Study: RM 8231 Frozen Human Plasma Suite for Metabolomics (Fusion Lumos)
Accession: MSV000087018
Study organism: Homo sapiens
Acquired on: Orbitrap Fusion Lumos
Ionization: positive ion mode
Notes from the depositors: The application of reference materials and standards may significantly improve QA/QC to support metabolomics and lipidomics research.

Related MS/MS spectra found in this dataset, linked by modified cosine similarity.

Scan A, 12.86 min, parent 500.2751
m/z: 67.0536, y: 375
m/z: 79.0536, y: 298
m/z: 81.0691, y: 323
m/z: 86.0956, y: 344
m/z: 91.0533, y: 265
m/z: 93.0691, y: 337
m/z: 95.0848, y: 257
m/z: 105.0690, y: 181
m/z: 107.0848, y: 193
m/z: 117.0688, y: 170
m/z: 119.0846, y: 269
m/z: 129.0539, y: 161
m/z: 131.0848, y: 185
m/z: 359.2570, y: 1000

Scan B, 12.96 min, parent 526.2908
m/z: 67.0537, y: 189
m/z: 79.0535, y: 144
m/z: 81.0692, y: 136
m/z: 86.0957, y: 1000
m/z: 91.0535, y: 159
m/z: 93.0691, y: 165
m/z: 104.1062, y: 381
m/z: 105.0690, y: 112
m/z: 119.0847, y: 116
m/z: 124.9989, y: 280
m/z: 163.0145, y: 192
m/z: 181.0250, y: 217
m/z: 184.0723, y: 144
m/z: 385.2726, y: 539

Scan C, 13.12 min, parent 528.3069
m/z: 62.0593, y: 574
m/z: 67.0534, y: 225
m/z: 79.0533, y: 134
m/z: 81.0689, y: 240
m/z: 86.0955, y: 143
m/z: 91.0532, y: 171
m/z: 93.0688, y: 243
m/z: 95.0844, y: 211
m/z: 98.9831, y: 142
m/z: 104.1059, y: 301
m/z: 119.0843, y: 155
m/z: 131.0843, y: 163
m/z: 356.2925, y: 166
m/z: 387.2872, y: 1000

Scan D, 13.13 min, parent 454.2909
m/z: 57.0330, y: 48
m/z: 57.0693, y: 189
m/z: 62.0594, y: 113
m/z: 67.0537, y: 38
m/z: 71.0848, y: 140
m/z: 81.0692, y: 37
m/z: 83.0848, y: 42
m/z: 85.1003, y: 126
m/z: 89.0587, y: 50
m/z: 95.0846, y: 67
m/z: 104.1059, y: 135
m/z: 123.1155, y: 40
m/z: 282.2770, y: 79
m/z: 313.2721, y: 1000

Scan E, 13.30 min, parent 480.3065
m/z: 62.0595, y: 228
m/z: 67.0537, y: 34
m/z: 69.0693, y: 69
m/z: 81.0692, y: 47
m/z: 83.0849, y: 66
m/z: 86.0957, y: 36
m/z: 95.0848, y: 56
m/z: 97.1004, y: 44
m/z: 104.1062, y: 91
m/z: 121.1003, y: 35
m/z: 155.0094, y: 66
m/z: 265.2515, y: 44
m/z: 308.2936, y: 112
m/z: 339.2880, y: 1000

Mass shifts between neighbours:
D to E: +26.0156, +C2H2
E to C: +48.0005, +C4
A to C: +28.0319, +C2H4
A to B: +26.0158, +C2H2

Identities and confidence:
D: Lipid: LPE 16:0 (C21H44NO7P, [M+H]+).
E: Assigned ions: 155.0094 C3H8O5P+, 83.0849 C6H11+, 69.0693 C5H9+, 62.0595 C2H8NO+. Level 3: LPE 18:1 | C23H46NO7P | [M+H]+.
C: LPE 22:5, C27H46NO7P, [M+H]+; lysophosphatidylethanolamine by its class-specific fragments.
A: Level 3: LPE 20:5 | C25H42NO7P | [M+H]+. Double-bond position and branching are not determined.
B: Fragment formulas: 124.9989 C2H6O4P+, 104.1062 C5H14NO+, 86.0957 C5H12N+. The ion is C27H45NO7P+. Estimated probability 0.96.
